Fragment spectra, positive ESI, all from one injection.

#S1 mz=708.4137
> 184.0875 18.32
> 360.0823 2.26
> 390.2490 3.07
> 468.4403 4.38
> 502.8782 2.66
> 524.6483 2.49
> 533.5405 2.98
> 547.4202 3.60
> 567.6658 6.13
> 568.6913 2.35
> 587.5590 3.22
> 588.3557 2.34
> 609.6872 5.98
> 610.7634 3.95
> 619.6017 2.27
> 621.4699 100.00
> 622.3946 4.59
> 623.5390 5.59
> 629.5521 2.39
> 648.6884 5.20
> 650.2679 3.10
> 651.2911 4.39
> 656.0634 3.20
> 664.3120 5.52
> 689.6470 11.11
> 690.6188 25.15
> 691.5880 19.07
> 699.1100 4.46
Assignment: Unassigned. RT 37.1 min.

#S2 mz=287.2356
> 105.0697 3.11 "C8H9+ (C12H22O lost)"
> 117.0696 1.53 "C9H9+ (C11H22O lost)"
> 119.0855 1.99 "C9H11+ (C11H20O lost)"
> 121.1008 1.76 "C9H13+ (C11H18O lost)"
> 131.0854 3.28 "C10H11+ (C10H20O lost)"
> 133.1011 3.20 "C10H13+ (C10H18O lost)"
> 145.1010 2.02 "C11H13+ (C9H18O lost)"
> 147.1167 2.78 "C11H15+ (C9H16O lost)"
> 157.1013 3.36 "C12H13+ (C8H18O lost)"
> 159.1166 1.77 "C12H15+ (C8H16O lost)"
> 161.0961 2.12 "C11H13O+ (C9H18 lost)"
> 161.1325 2.50 "C12H17+ (C8H14O lost)"
> 171.1169 4.42 "C13H15+ (C7H16O lost)"
> 173.1326 1.67 "C13H17+ (C7H14O lost)"
> 175.1120 3.54 "C12H15O+ (C8H16 lost)"
> 175.1479 2.56 "C13H19+ (C7H12O lost)"
> 177.0675 7.66
> 185.1327 3.49 "C14H17+ (C6H14O lost)"
> 187.1479 1.33 "C14H19+ (C6H12O lost)"
> 189.1271 2.30 "C13H17O+ (C7H14 lost)"
> 189.1640 3.03 "C14H21+ (C6H10O lost)"
> 199.1479 2.30 "C15H19+ (C5H12O lost)"
> 203.1428 1.74 "C14H19O+ (C6H12 lost)"
> 203.1794 9.70 "C15H23+ (C5H8O lost)"
> 243.2106 3.02 "C18H27+ (C2H4O lost)"
> 259.2420 3.50 "C19H31+ (CO lost)"
> 269.2264 17.91 "C20H29+ (H2O lost)"
> 287.2368 100.00 "C20H31O+ (precursor)"
Assignment: Ion formula C20H31O+; adduct and structure open. (p = 1.00). RT 21.6 min.

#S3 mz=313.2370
> 95.0852 4.86 "C7H11+"
> 97.1008 2.45
> 109.1009 3.16
> 121.1011 5.48 "C9H13+ (C9H20O4 lost)"
> 125.0961 2.28
> 135.1167 2.19
> 139.1119 3.88
> 177.1638 24.94 "C13H21+ (C5H12O4 lost)"
> 187.1482 9.99
> 195.1744 24.78 "C13H23O+ (C5H10O3 lost)"
> 205.1586 3.84
> 213.1848 3.78
> 223.1692 7.82 "C14H23O2+ (C4H10O2 lost)"
> 241.1799 100.00 "C14H25O3+ (C4H8O lost)"
> 259.1903 71.63 "C14H27O4+ (C4H6 lost)"
> 277.2161 3.16
> 295.2264 19.08 "C18H31O3+ (H2O lost)"
> 313.2369 61.38 "C18H33O4+ (precursor)"
Assignment: Best ion formula, uncertain: C18H33O4+. (p = 0.67). RT 20.4 min.
Structure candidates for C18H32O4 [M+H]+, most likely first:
0.38 1,6-dioxacycloicosane-7,20-dione, O=C1CCCCCCCCCCCCC(=O)OCCCCO1
0.62 none of these

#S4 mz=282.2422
> 93.0695 18.17 "C7H9+ (C10H23NO2 lost)"
> 95.0853 47.37 "C7H11+ (C10H21NO2 lost)"
> 97.1009 16.29 "C7H13+ (C10H19NO2 lost)"
> 107.0853 15.08 "C8H11+ (C9H21NO2 lost)"
> 109.1010 48.95 "C8H13+ (C9H19NO2 lost)"
> 111.0802 10.33 "C7H11O+ (C10H21NO lost)"
> 113.0960 63.65 "C7H13O+ (C10H19NO lost)"
> 119.0855 25.07 "C9H11+ (C8H21NO2 lost)"
> 121.1011 48.17 "C9H13+ (C8H19NO2 lost)"
> 123.1167 22.86 "C9H15+ (C8H17NO2 lost)"
> 125.0960 10.33 "C8H13O+ (C9H19NO lost)"
> 127.1116 26.30 "C8H15O+ (C9H17NO lost)"
> 135.1169 64.73 "C10H15+ (C7H17NO2 lost)"
> 137.0960 14.32 "C9H13O+ (C8H19NO lost)"
> 139.1117 67.13 "C9H15O+ (C8H17NO lost)"
> 141.1275 10.24 "C9H17O+ (C8H15NO lost)"
> 149.1324 18.46 "C11H17+ (C6H15NO2 lost)"
> 153.1276 22.41 "C10H17O+ (C7H15NO lost)"
> 155.1067 37.66 "C9H15O2+ (C8H17N lost)"
> 163.1482 14.39 "C12H19+ (C5H13NO2 lost)"
> 167.1428 15.32 "C11H19O+ (C6H13NO lost)"
> 169.1224 10.95 "C10H17O2+ (C7H15N lost)"
> 181.1585 14.73 "C12H21O+ (C5H11NO lost)"
> 219.2110 25.52 "C16H27+ (CH5NO2 lost)"
> 229.1948 19.33 "C17H25+ (2 H2O + NH3 lost)"
> 237.2214 19.96 "C16H29O+ (CH3NO lost)"
> 247.2059 42.19 "C17H27O+ (H2O + NH3 lost)"
> 265.2163 100.00 "C17H29O2+ (NH3 lost)"
Assignment: Ion formula C17H32NO2+; adduct and structure open. (p = 0.95). RT 11.1 min.

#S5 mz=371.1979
> 175.0152 12.19 "C6H8O4P+ (C13H24O lost)"
> 195.0359 8.94
> 231.0780 10.02 "C10H16O4P+ (C9H16O lost)"
> 259.0730 6.93 "C11H16O5P+ (C8H16 lost)"
> 315.1356 100.00 "C15H24O5P+ (C4H8 lost)"
> 371.1970 12.24 "C19H32O5P+ (precursor)"
Assignment: Level 4: C19H32O5P+. RT 12.7 min.

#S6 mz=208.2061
> 83.1139 2.01
> 95.0293 10.06
> 97.0860 5.43
> 109.1393 7.81
> 121.1131 6.56
> 123.1369 3.31
> 125.0089 5.36
> 129.9627 2.27
> 135.0450 15.41
> 137.1252 3.83
> 139.1161 2.84
> 149.0859 3.82
> 151.1735 2.42
> 191.1787 100.00 "C14H23+ (NH3 lost)"
> 192.0428 3.74
Assignment: Ion formula C14H26N+; adduct and structure open. (p = 0.92). RT 15.1 min.

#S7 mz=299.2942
> 95.0852 13.77 "C7H11+"
> 97.0644 5.51 "C6H9O+"
> 97.1010 15.04 "C7H13+"
> 101.0594 6.29 "C5H9O2+ (C14H30 lost)"
> 103.0752 35.08 "C5H11O2+ (C14H28 lost)"
> 107.0855 6.65 "C8H11+ (C11H28O2 lost)"
> 109.1010 8.80 "C8H13+ (C11H26O2 lost)"
> 111.0803 6.32 "C7H11O+ (C12H28O lost)"
> 111.1167 5.04 "C8H15+ (C11H24O2 lost)"
> 117.0909 16.77 "C6H13O2+ (C13H26 lost)"
> 121.1011 8.35 "C9H13+ (C10H26O2 lost)"
> 125.0961 9.02 "C8H13O+ (C11H26O lost)"
> 131.1066 7.77 "C7H15O2+ (C12H24 lost)"
> 135.1169 11.88 "C10H15+ (C9H24O2 lost)"
> 139.1116 11.99 "C9H15O+ (C10H24O lost)"
> 145.1224 7.37 "C8H17O2+ (C11H22 lost)"
> 149.1324 9.79 "C11H17+ (C8H22O2 lost)"
> 153.1276 7.68 "C10H17O+ (C9H22O lost)"
> 159.1380 6.63 "C9H19O2+ (C10H20 lost)"
> 163.1481 7.60 "C12H19+ (C7H20O2 lost)"
> 167.1431 5.74
> 173.1536 8.74 "C10H21O2+ (C9H18 lost)"
> 187.1693 8.31 "C11H23O2+ (C8H16 lost)"
> 201.1850 9.17 "C12H25O2+ (C7H14 lost)"
> 215.2007 11.02 "C13H27O2+ (C6H12 lost)"
> 229.2162 9.36 "C14H29O2+ (C5H10 lost)"
> 243.2318 5.14 "C15H31O2+ (C4H8 lost)"
> 299.2939 100.00 "C19H39O2+ (precursor)"
Assignment: Ion formula C19H39O2+; adduct and structure open. (p = 1.00). RT 45.3 min.

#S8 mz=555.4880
> 95.0851 6.40 "C7H11+"
> 109.1014 4.87 "C8H13+"
> 119.0852 3.74 "C9H11+"
> 121.1009 3.64 "C9H13+"
> 123.1161 3.38 "C9H15+"
> 145.1010 4.73 "C11H13+"
> 161.1325 4.17 "C12H17+"
> 173.1319 3.87 "C13H17+"
> 175.1474 3.69 "C13H19+"
> 187.1481 5.56 "C14H19+"
> 199.1481 4.34 "C15H19+"
> 201.1631 5.39 "C15H21+"
> 297.2185 3.42
> 313.2533 3.97 "C22H33O+"
> 325.2498 3.35
> 367.3010 3.34
> 395.3294 4.17 "C28H43O+ (C8H20N2O lost)"
> 397.3474 3.43 "C28H45O+ (C8H18N2O lost)"
> 409.3461 7.51 "C29H45O+ (C7H18N2O lost)"
> 423.3572 5.33
> 426.3727 4.36 "C29H48NO+ (C7H15NO lost)"
> 451.3545 6.61
> 465.3672 3.80
> 503.4243 16.11
> 520.4533 9.44 "C36H58NO+ (H2O + NH3 lost)"
> 521.4349 60.40
> 538.4613 68.75 "C36H60NO2+ (NH3 lost)"
> 555.4882 100.00 "C36H63N2O2+ (precursor)"
Assignment: Best ion formula, uncertain: C36H63N2O2+. Another ion of the same compound would help confirm this. (p = 0.61). RT 11.0 min.

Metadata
Organism or sample type: Homo sapiens
MS platform: LTQ Orbitrap Velos
Treatment: MERS-CoV delta35 mutant infection
Material: Calu-3 2B4 cells
Method: lipidomics, positive mode
Time: 7 hours
Dataset: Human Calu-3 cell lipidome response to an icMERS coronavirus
